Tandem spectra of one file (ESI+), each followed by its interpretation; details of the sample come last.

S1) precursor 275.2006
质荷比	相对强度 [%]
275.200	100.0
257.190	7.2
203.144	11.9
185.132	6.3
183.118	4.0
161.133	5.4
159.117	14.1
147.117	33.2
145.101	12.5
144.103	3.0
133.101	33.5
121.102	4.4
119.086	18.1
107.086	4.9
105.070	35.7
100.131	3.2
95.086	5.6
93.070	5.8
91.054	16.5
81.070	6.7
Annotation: Ion formula C18H27O2+; adduct and structure open. Likely class: Fatty Acyls. (p = 1.00). Retention time: 245 s.
Assigned peaks: 81.070: C6H9+; 91.054: C7H7+; 93.070: C7H9+; 95.086: C7H11+; 105.070: C8H9+; 107.086: C8H11+; 119.086: C9H11+; 133.101: C10H13+; 145.101: C11H13+; 147.117: C11H15+; 159.117: C12H15+; 161.133: C12H17+; 185.132: C14H17+ loss of C4H10O2; 203.144: C14H19O+ loss of C4H8O; 257.190: C18H25O+ loss of H2O; 275.200: precursor

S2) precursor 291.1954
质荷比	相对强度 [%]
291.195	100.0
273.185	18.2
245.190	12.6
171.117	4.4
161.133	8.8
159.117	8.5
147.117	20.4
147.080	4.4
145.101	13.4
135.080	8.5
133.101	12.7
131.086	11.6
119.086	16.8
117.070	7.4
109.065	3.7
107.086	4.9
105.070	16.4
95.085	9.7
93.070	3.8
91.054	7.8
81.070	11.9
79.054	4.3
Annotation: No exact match. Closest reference: FA 18:4;O ([M+H-H2O]+ 275.2006), shifted by +15.9949 (+O). That gives C18H27O3+. Most simply an extra oxygen (hydroxylated or oxidized form), position undetermined. The link is tentative. Retention time: 228 s.
Assigned peaks: 79.054: C6H7+; 81.070: C6H9+; 91.054: C7H7+; 93.070: C7H9+; 95.085: C7H11+; 105.070: C8H9+; 107.086: C8H11+; 109.065: C7H9O+; 117.070: C9H9+; 119.086: C9H11+; 131.086: C10H11+; 133.101: C10H13+; 135.080: C9H11O+; 145.101: C11H13+; 147.080: C10H11O+; 147.117: C11H15+; 159.117: C12H15+; 161.133: C12H17+; 171.117: C13H15+; 245.190: C17H25O+ loss of CH2O2; 273.185: C18H25O2+ loss of H2O; 291.195: precursor

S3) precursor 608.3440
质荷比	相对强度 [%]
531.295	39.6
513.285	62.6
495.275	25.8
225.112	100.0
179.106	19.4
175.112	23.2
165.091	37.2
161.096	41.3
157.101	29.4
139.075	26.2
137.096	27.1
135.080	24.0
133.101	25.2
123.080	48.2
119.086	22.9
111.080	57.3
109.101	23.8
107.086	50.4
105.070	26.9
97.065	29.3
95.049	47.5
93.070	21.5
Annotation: C32H50NO10+; most likely C32H46O10 as [M+NH4]+. No structure assigned. Likely class: Steroids and steroid derivatives. (p = 0.99). Retention time: 230 s.
Assigned peaks: 93.070: C7H9+; 95.049: C6H7O+; 97.065: C6H9O+; 105.070: C8H9+; 107.086: C8H11+; 109.101: C8H13+; 111.080: C7H11O+; 119.086: C9H11+; 123.080: C8H11O+; 133.101: C10H13+; 135.080: C9H11O+; 137.096: C9H13O+; 139.075: C8H11O2+; 157.101: C12H13+; 161.096: C11H13O+; 165.091: C10H13O2+; 175.112: C12H15O+; 179.106: C11H15O2+; 225.112: C12H17O4+; 495.275: C30H39O6+; 513.285: C30H41O7+ loss of C2H9NO3; 531.295: C30H43O8+ loss of C2H7NO2

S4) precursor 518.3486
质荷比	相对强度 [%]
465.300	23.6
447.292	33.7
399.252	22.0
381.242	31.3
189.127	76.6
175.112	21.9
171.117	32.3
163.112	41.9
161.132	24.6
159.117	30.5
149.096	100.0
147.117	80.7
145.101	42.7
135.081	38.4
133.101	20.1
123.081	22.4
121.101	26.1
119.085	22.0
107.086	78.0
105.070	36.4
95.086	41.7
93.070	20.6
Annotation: C30H48NO6+; most likely C30H44O6 as [M+NH4]+. No structure assigned. (p = 0.99). Retention time: 238 s.
Assigned peaks: 93.070: C7H9+; 95.086: C7H11+; 105.070: C8H9+; 107.086: C8H11+; 119.085: C9H11+; 123.081: C8H11O+; 133.101: C10H13+; 135.081: C9H11O+; 145.101: C11H13+; 147.117: C11H15+; 149.096: C10H13O+; 159.117: C12H15+; 161.132: C12H17+; 163.112: C11H15O+; 171.117: C13H15+; 175.112: C12H15O+; 189.127: C13H17O+; 399.252: C25H35O4+; 447.292: C30H39O3+ loss of H9NO3; 465.300: C30H41O4+ loss of 2 H2O + NH3

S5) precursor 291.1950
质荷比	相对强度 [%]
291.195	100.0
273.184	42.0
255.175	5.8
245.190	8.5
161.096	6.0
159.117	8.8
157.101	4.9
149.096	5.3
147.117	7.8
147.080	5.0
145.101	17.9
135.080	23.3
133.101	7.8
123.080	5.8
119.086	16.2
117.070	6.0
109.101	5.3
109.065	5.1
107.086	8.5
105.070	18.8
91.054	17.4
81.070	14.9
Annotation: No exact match. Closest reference: ilicic acid, C=C(C(=O)O)C1CCC2(C)CCCC(C)(O)C2C1 ([M+H-H2O]+ 235.1693), shifted by +56.0262 (+C3H4O). That gives C18H27O3+. The scaffold is a hypothesis. Retention time: 219 s.
Assigned peaks: 81.070: C6H9+; 91.054: C7H7+; 105.070: C8H9+; 107.086: C8H11+; 109.065: C7H9O+; 109.101: C8H13+; 117.070: C9H9+; 119.086: C9H11+; 133.101: C10H13+; 135.080: C9H11O+; 145.101: C11H13+; 147.080: C10H11O+; 147.117: C11H15+; 149.096: C10H13O+; 157.101: C12H13+; 159.117: C12H15+; 161.096: C11H13O+; 245.190: C17H25O+ loss of CH2O2; 255.175: C18H23O+ loss of 2 H2O; 273.184: C18H25O2+ loss of H2O; 291.195: precursor

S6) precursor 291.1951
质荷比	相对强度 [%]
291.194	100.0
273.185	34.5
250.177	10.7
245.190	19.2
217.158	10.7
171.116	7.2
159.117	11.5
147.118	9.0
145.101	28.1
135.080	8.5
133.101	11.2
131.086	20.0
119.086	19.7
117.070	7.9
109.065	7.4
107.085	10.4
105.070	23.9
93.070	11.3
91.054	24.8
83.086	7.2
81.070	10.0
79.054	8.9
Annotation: Ion formula C18H27O3+; adduct and structure open. (p = 1.00). Retention time: 248 s.
Assigned peaks: 79.054: C6H7+; 81.070: C6H9+; 83.086: C6H11+; 91.054: C7H7+; 93.070: C7H9+; 105.070: C8H9+; 107.085: C8H11+; 109.065: C7H9O+; 117.070: C9H9+; 119.086: C9H11+; 131.086: C10H11+; 133.101: C10H13+; 135.080: C9H11O+; 145.101: C11H13+; 147.118: C11H15+; 159.117: C12H15+; 171.116: C13H15+; 217.158: C15H21O+ loss of C3H6O2; 245.190: C17H25O+ loss of CH2O2; 273.185: C18H25O2+ loss of H2O; 291.194: precursor

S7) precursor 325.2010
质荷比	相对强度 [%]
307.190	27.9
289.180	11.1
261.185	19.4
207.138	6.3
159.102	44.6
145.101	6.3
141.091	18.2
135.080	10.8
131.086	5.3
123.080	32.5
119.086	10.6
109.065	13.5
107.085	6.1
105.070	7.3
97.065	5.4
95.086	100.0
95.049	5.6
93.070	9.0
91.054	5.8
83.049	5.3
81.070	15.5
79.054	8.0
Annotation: Ion formula C18H29O5+; adduct and structure open. (p = 1.00). Retention time: 217 s.
Assigned peaks: 79.054: C6H7+; 81.070: C6H9+; 83.049: C5H7O+; 91.054: C7H7+; 93.070: C7H9+; 95.049: C6H7O+; 95.086: C7H11+; 97.065: C6H9O+; 105.070: C8H9+; 107.085: C8H11+; 109.065: C7H9O+; 119.086: C9H11+; 123.080: C8H11O+; 131.086: C10H11+; 135.080: C9H11O+; 141.091: C8H13O2+; 145.101: C11H13+; 159.102: C8H15O3+; 207.138: C13H19O2+; 261.185: C17H25O2+ loss of CH2O2 + H2O; 289.180: C18H25O3+ loss of 2 H2O; 307.190: C18H27O4+ loss of H2O

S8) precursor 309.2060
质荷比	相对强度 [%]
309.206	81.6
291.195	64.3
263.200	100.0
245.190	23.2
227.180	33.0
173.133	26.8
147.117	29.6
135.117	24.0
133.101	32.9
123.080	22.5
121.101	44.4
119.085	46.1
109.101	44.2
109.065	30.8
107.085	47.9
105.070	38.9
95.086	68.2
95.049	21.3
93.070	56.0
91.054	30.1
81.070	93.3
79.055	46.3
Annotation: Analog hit: FA 18:2;O3 | [M+H-2H2O]+ | delta +15.9949 | +O. That gives C18H29O4+. The formula is firmer than the structure. Retention time: 248 s.
Assigned peaks: 79.055: C6H7+; 81.070: C6H9+; 91.054: C7H7+; 93.070: C7H9+; 95.049: C6H7O+; 95.086: C7H11+; 105.070: C8H9+; 107.085: C8H11+; 109.065: C7H9O+; 109.101: C8H13+; 119.085: C9H11+; 123.080: C8H11O+; 133.101: C10H13+; 135.117: C10H15+; 147.117: C11H15+; 173.133: C13H17+; 245.190: C17H25O+ loss of CH2O2 + H2O; 263.200: C17H27O2+ loss of CH2O2; 291.195: C18H27O3+ loss of H2O; 309.206: precursor

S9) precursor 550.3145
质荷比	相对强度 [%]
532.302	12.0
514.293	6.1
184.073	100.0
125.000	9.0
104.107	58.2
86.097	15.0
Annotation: Ion formula C26H49NO9P+; adduct and structure open. Likely class: Glycerophospholipids. (p = 0.93). Retention time: 212 s.
Assigned peaks: 86.097: C5H12N+; 104.107: C5H14NO+; 125.000: C2H6O4P+; 184.073: C5H15NO4P+; 514.293: C26H45NO7P+ loss of 2 H2O; 532.302: C26H47NO8P+ loss of H2O

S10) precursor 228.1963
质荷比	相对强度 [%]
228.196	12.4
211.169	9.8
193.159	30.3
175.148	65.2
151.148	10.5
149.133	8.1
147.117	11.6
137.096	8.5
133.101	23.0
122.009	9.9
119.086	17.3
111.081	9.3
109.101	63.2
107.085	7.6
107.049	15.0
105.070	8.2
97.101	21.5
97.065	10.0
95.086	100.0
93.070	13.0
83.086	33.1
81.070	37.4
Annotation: Ion formula C13H26NO2+; adduct and structure open. (p = 1.00). Retention time: 241 s.
Assigned peaks: 81.070: C6H9+; 83.086: C6H11+; 93.070: C7H9+; 95.086: C7H11+; 97.065: C6H9O+; 97.101: C7H13+; 105.070: C8H9+; 107.049: C7H7O+; 107.085: C8H11+; 109.101: C8H13+; 111.081: C7H11O+; 119.086: C9H11+; 133.101: C10H13+ loss of C3H13NO2; 147.117: C11H15+ loss of C2H11NO2; 149.133: C11H17+ loss of C2H9NO2; 151.148: C11H19+ loss of C2H7NO2; 175.148: C13H19+ loss of 2 H2O + NH3; 193.159: C13H21O+ loss of H2O + NH3; 211.169: C13H23O2+ loss of NH3; 228.196: precursor

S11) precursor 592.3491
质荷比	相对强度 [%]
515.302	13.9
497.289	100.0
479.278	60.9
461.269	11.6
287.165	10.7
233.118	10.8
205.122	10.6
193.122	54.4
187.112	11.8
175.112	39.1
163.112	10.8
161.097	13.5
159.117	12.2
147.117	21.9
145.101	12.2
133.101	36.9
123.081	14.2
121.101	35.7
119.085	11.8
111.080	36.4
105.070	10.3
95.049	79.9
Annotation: C32H50NO9+; most likely C32H46O9 as [M+NH4]+. No structure assigned. (p = 0.98). Retention time: 245 s.
Assigned peaks: 95.049: C6H7O+; 105.070: C8H9+; 111.080: C7H11O+; 119.085: C9H11+; 123.081: C8H11O+; 133.101: C10H13+; 145.101: C11H13+; 147.117: C11H15+; 159.117: C12H15+; 161.097: C11H13O+; 163.112: C11H15O+; 175.112: C12H15O+; 187.112: C13H15O+; 193.122: C12H17O2+; 205.122: C13H17O2+; 233.118: C14H17O3+; 287.165: C18H23O3+; 461.269: C30H37O4+; 479.278: C30H39O5+; 497.289: C30H41O6+ loss of C2H9NO3; 515.302: C30H43O7+ loss of C2H7NO2
Ranked candidates for C32H46O9 [M+NH4]+: Cucurbitacin A, CC(=O)OC(C)(C)C=CC(=O)C(C)(O)C1C(O)CC2(C)C3CC=C4C(CC(O)C(=O)C4(C)C)C3(CO)C(=O)CC12C, p=38%; CC(=O)OC(C)(C)C=CC(=O)C(C)(O)C1C(O)CC2(C)C3C(O)C=C4C(CC(=O)C(O)C4(C)C)C3(C)C(=O)CC12C, p=17%; CC(=O)OC(C)(C)C(O)CC(=O)C(C)(O)C1C(O)CC2(C)C3CC=C4C(C=C(O)C(=O)C4(C)C)C3(C)C(=O)CC12C, p=5%; other, p=40%

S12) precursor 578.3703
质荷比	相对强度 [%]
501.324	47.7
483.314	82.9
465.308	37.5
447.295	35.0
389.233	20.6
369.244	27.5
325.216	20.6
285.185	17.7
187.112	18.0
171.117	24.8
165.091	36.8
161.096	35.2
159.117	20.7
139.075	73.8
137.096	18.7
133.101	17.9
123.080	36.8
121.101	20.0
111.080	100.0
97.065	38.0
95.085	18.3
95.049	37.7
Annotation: Ion formula C32H52NO8+; adduct and structure open. Likely class: Steroids and steroid derivatives. (p = 1.00). Retention time: 253 s.
Assigned peaks: 95.049: C6H7O+; 95.085: C7H11+; 97.065: C6H9O+; 111.080: C7H11O+; 123.080: C8H11O+; 133.101: C10H13+; 137.096: C9H13O+; 139.075: C8H11O2+; 159.117: C12H15+; 161.096: C11H13O+; 165.091: C10H13O2+; 171.117: C13H15+; 187.112: C13H15O+; 285.185: C19H25O2+; 325.216: C22H29O2+; 369.244: C24H33O3+; 389.233: C23H33O5+; 447.295: C23H43O8+; 465.308: C26H43NO6+•; 501.324: C30H45O6+ loss of C2H7NO2

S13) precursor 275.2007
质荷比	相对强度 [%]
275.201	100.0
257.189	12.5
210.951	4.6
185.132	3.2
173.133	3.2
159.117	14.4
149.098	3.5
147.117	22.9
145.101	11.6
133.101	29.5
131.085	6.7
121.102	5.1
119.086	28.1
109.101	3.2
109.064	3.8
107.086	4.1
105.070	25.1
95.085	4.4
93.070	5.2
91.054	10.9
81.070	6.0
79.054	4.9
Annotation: Ion formula C18H27O2+; adduct and structure open. Likely class: Fatty Acyls. (p = 1.00). Retention time: 231 s.
Assigned peaks: 79.054: C6H7+; 81.070: C6H9+; 91.054: C7H7+; 93.070: C7H9+; 95.085: C7H11+; 105.070: C8H9+; 107.086: C8H11+; 109.064: C7H9O+; 109.101: C8H13+; 119.086: C9H11+; 131.085: C10H11+; 133.101: C10H13+; 145.101: C11H13+; 147.117: C11H15+; 159.117: C12H15+; 173.133: C13H17+; 185.132: C14H17+ loss of C4H10O2; 257.189: C18H25O+ loss of H2O; 275.201: precursor

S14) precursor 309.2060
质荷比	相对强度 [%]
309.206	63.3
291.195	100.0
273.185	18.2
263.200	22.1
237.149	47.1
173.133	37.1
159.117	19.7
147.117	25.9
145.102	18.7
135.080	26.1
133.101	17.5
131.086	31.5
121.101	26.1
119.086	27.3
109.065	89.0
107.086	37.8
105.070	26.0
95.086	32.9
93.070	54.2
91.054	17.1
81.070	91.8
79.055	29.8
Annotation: Ion formula C18H29O4+; adduct and structure open. (p = 1.00). Retention time: 232 s.
Assigned peaks: 79.055: C6H7+; 81.070: C6H9+; 91.054: C7H7+; 93.070: C7H9+; 95.086: C7H11+; 105.070: C8H9+; 107.086: C8H11+; 109.065: C7H9O+; 119.086: C9H11+; 131.086: C10H11+; 133.101: C10H13+; 135.080: C9H11O+; 145.102: C11H13+; 147.117: C11H15+; 159.117: C12H15+; 173.133: C13H17+; 237.149: C14H21O3+ loss of C4H8O; 263.200: C17H27O2+ loss of CH2O2; 273.185: C18H25O2+ loss of 2 H2O; 291.195: C18H27O3+ loss of H2O; 309.206: precursor

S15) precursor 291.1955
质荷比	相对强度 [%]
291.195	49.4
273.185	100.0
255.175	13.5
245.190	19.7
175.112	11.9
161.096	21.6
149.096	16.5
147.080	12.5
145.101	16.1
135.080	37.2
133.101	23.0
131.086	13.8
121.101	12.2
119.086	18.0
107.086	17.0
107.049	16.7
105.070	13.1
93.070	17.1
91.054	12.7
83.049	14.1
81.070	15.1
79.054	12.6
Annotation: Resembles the [M+H]+ spectrum of 8-[3-oxo-2-[(E)-pent-2-enyl]cyclopenten-1-yl]octanoic acid (CCC=CCC1=C(CCCCCCCC(=O)O)CCC1=O, m/z 293.2111); the precursor differs by -H2. Ion C18H27O3+, neutral C18H26O3. Probably two fewer hydrogens (one more ring or double bond); the site is not known. The link is tentative. Retention time: 241 s.
Assigned peaks: 79.054: C6H7+; 81.070: C6H9+; 91.054: C7H7+; 93.070: C7H9+; 105.070: C8H9+; 107.049: C7H7O+; 107.086: C8H11+; 119.086: C9H11+; 131.086: C10H11+; 133.101: C10H13+; 135.080: C9H11O+; 145.101: C11H13+; 147.080: C10H11O+; 149.096: C10H13O+; 161.096: C11H13O+; 175.112: C12H15O+; 245.190: C17H25O+ loss of CH2O2; 255.175: C18H23O+ loss of 2 H2O; 273.185: C18H25O2+ loss of H2O; 291.195: precursor

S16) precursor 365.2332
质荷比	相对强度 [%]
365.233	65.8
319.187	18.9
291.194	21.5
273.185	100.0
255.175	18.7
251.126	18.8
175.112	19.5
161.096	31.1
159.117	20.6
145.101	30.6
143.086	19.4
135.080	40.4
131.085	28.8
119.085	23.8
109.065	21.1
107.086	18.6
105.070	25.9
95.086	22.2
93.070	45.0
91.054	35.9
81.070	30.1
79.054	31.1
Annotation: Ion formula C21H33O5+; adduct and structure open. (p = 1.00). Retention time: 220 s.
Assigned peaks: 79.054: C6H7+; 81.070: C6H9+; 91.054: C7H7+; 93.070: C7H9+; 95.086: C7H11+; 105.070: C8H9+; 107.086: C8H11+; 109.065: C7H9O+; 119.085: C9H11+; 131.085: C10H11+; 135.080: C9H11O+; 143.086: C11H11+; 145.101: C11H13+; 159.117: C12H15+; 161.096: C11H13O+; 175.112: C12H15O+; 255.175: C18H23O+; 273.185: C18H25O2+ loss of C3H8O3; 365.233: precursor

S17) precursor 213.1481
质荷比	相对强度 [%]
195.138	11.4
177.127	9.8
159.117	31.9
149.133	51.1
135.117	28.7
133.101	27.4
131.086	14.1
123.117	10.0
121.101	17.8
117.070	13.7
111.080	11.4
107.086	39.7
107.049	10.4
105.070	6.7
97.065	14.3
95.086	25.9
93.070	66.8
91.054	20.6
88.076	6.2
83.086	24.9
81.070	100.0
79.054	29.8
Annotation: Ion formula C12H21O3+; adduct and structure open. (p = 1.00). Retention time: 225 s.
Assigned peaks: 79.054: C6H7+; 81.070: C6H9+; 83.086: C6H11+; 91.054: C7H7+; 93.070: C7H9+; 95.086: C7H11+; 97.065: C6H9O+; 105.070: C8H9+; 107.049: C7H7O+; 107.086: C8H11+; 111.080: C7H11O+; 117.070: C9H9+ loss of C3H12O3; 123.117: C9H15+ loss of C3H6O3; 131.086: C10H11+ loss of C2H10O3; 133.101: C10H13+ loss of C2H8O3; 135.117: C10H15+ loss of C2H6O3; 149.133: C11H17+ loss of CH2O2 + H2O; 159.117: C12H15+ loss of 3 H2O; 177.127: C12H17O+ loss of 2 H2O; 195.138: C12H19O2+ loss of H2O

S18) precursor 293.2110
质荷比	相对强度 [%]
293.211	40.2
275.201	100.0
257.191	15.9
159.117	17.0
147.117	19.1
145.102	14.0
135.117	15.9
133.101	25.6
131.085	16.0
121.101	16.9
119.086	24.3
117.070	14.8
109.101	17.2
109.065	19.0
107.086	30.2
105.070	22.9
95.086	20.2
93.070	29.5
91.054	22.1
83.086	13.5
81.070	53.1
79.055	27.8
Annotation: Ion formula C18H29O3+; adduct and structure open. May be an in-source fragment. (p = 1.00). Retention time: 233 s.
Assigned peaks: 79.055: C6H7+; 81.070: C6H9+; 83.086: C6H11+; 91.054: C7H7+; 93.070: C7H9+; 95.086: C7H11+; 105.070: C8H9+; 107.086: C8H11+; 109.065: C7H9O+; 109.101: C8H13+; 117.070: C9H9+; 119.086: C9H11+; 131.085: C10H11+; 133.101: C10H13+; 135.117: C10H15+; 145.102: C11H13+; 147.117: C11H15+; 159.117: C12H15+; 257.191: C18H25O+ loss of 2 H2O; 275.201: C18H27O2+ loss of H2O; 293.211: precursor

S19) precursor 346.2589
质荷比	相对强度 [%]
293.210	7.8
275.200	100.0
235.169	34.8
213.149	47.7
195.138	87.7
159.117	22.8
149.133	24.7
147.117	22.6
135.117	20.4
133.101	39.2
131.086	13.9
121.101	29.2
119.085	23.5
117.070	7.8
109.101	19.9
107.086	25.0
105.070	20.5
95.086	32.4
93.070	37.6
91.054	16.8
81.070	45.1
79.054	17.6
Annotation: C18H36NO5+; most likely C18H32O5 as [M+NH4]+. No structure assigned. Likely class: Fatty Acyls. (p = 0.95). Retention time: 219 s.
Assigned peaks: 79.054: C6H7+; 81.070: C6H9+; 91.054: C7H7+; 93.070: C7H9+; 95.086: C7H11+; 105.070: C8H9+; 107.086: C8H11+; 109.101: C8H13+; 117.070: C9H9+; 119.085: C9H11+; 131.086: C10H11+; 133.101: C10H13+; 135.117: C10H15+; 147.117: C11H15+; 149.133: C11H17+; 159.117: C12H15+; 213.149: C12H21O3+; 235.169: C15H23O2+; 275.200: C18H27O2+ loss of H9NO3; 293.210: C18H29O3+ loss of 2 H2O + NH3

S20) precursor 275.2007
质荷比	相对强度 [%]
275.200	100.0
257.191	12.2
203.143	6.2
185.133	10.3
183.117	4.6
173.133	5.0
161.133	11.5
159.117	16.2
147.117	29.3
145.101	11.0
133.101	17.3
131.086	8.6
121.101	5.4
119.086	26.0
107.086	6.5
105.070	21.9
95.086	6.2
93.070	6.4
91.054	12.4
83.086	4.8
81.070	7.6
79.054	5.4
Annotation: Ion formula C18H27O2+; adduct and structure open. (p = 1.00). Retention time: 250 s.
Assigned peaks: 79.054: C6H7+; 81.070: C6H9+; 83.086: C6H11+; 91.054: C7H7+; 93.070: C7H9+; 95.086: C7H11+; 105.070: C8H9+; 107.086: C8H11+; 119.086: C9H11+; 131.086: C10H11+; 133.101: C10H13+; 145.101: C11H13+; 147.117: C11H15+; 159.117: C12H15+; 161.133: C12H17+; 173.133: C13H17+; 185.133: C14H17+ loss of C4H10O2; 203.143: C14H19O+ loss of C4H8O; 257.191: C18H25O+ loss of H2O; 275.200: precursor

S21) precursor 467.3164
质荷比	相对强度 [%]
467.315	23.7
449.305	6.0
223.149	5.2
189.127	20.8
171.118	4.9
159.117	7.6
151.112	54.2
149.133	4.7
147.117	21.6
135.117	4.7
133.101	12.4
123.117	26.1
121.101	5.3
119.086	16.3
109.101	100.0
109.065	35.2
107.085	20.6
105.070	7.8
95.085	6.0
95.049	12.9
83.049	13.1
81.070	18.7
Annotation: Ion formula C30H43O4+; adduct and structure open. (p = 0.97). Retention time: 251 s.
Assigned peaks: 81.070: C6H9+; 83.049: C5H7O+; 95.049: C6H7O+; 95.085: C7H11+; 105.070: C8H9+; 107.085: C8H11+; 109.065: C7H9O+; 109.101: C8H13+; 119.086: C9H11+; 123.117: C9H15+; 133.101: C10H13+; 135.117: C10H15+; 147.117: C11H15+; 149.133: C11H17+; 151.112: C10H15O+; 159.117: C12H15+; 171.118: C13H15+; 189.127: C13H17O+; 223.149: C17H19+; 449.305: C30H41O3+ loss of H2O; 467.315: precursor

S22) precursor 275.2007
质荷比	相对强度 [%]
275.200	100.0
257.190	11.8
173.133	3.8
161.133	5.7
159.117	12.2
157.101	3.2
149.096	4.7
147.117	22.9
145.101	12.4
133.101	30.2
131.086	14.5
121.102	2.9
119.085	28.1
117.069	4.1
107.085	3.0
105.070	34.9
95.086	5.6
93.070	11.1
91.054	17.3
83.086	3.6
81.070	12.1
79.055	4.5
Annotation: Ion formula C18H27O2+; adduct and structure open. Likely class: Fatty Acyls. May be an in-source fragment. (p = 1.00). Retention time: 211 s.
Assigned peaks: 79.055: C6H7+; 81.070: C6H9+; 83.086: C6H11+; 91.054: C7H7+; 93.070: C7H9+; 95.086: C7H11+; 105.070: C8H9+; 107.085: C8H11+; 117.069: C9H9+; 119.085: C9H11+; 131.086: C10H11+; 133.101: C10H13+; 145.101: C11H13+; 147.117: C11H15+; 149.096: C10H13O+; 157.101: C12H13+; 159.117: C12H15+; 161.133: C12H17+; 173.133: C13H17+; 257.190: C18H25O+ loss of H2O; 275.200: precursor

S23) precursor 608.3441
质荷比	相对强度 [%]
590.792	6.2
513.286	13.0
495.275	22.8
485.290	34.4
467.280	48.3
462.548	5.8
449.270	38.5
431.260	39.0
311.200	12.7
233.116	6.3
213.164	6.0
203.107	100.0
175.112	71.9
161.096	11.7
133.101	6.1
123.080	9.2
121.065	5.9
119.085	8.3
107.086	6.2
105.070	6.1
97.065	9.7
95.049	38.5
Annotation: C32H46O10, [M+NH4]+: CC(=O)OC(C)(C)C=CC(=O)C(C)(O)C1C(O)CC2(C)C3CC=C(C(C)(C)C(=O)O)C(CC(=O)O)C3(C)C(=O)CC12C or an isomer (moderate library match). Retention time: 237 s.
Assigned peaks: 95.049: C6H7O+; 97.065: C6H9O+; 105.070: C8H9+; 107.086: C8H11+; 119.085: C9H11+; 121.065: C8H9O+; 123.080: C8H11O+; 133.101: C10H13+; 161.096: C11H13O+; 175.112: C12H15O+; 203.107: C13H15O2+; 311.200: C21H27O2+; 431.260: C29H35O3+; 449.270: C29H37O4+; 467.280: C29H39O5+; 485.290: C29H41O6+; 495.275: C30H39O6+; 513.286: C30H41O7+ loss of C2H9NO3

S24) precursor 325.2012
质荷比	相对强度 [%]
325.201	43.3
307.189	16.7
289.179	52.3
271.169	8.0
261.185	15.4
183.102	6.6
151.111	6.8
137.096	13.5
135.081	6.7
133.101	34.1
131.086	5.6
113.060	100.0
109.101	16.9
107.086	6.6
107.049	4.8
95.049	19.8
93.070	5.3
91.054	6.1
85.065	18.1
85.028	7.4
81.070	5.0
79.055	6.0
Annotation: Ion formula C18H29O5+; adduct and structure open. (p = 1.00). Retention time: 228 s.
Assigned peaks: 79.055: C6H7+; 81.070: C6H9+; 85.028: C4H5O2+; 85.065: C5H9O+; 91.054: C7H7+; 93.070: C7H9+; 95.049: C6H7O+; 107.049: C7H7O+; 107.086: C8H11+; 109.101: C8H13+; 113.060: C6H9O2+; 131.086: C10H11+; 133.101: C10H13+; 135.081: C9H11O+; 137.096: C9H13O+; 151.111: C10H15O+; 183.102: C10H15O3+; 261.185: C17H25O2+ loss of CH2O2 + H2O; 271.169: C18H23O2+ loss of 3 H2O; 289.179: C18H25O3+ loss of 2 H2O; 307.189: C18H27O4+ loss of H2O; 325.201: precursor

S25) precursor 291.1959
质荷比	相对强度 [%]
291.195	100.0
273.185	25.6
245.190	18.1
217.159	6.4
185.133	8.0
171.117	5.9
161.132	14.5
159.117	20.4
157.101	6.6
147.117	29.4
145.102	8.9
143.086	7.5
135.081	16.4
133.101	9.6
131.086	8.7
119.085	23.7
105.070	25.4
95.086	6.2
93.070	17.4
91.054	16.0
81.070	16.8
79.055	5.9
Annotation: Ion formula C18H27O3+; adduct and structure open. (p = 1.00). Retention time: 235 s.
Assigned peaks: 79.055: C6H7+; 81.070: C6H9+; 91.054: C7H7+; 93.070: C7H9+; 95.086: C7H11+; 105.070: C8H9+; 119.085: C9H11+; 131.086: C10H11+; 133.101: C10H13+; 135.081: C9H11O+; 143.086: C11H11+; 145.102: C11H13+; 147.117: C11H15+; 157.101: C12H13+; 159.117: C12H15+; 161.132: C12H17+; 171.117: C13H15+; 185.133: C14H17+; 217.159: C15H21O+ loss of C3H6O2; 245.190: C17H25O+ loss of CH2O2; 273.185: C18H25O2+ loss of H2O; 291.195: precursor

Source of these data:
Organism: Cucumis melo
Instrument: Q Exactive
Material: root, middle section
Time: 5 days
Title: bacterized roots
